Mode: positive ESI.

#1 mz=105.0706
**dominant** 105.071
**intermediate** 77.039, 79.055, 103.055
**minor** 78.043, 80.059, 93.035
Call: Composition C8H9+; not identified further.
Peak assignments: 77.039 = C6H5+ (C2H4 lost) | 79.055 = C6H7+ (C2H2 lost) | 105.071 = precursor

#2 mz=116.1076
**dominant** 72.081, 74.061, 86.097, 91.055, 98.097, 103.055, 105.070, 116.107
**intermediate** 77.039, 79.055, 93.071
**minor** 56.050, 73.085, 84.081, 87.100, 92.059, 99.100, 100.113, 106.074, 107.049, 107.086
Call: Composition C6H14NO+; not identified further.
Peak assignments: 72.081 = C4H10N+ (C2H4O lost) | 74.061 = C3H8NO+ (C3H6 lost) | 84.081 = C5H10N+ (CH4O lost) | 86.097 = C5H12N+ (CH2O lost) | 98.097 = C6H12N+ (H2O lost) | 116.107 = precursor

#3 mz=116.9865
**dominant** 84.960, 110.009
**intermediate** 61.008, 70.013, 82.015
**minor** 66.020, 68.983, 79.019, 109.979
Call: Unassigned.
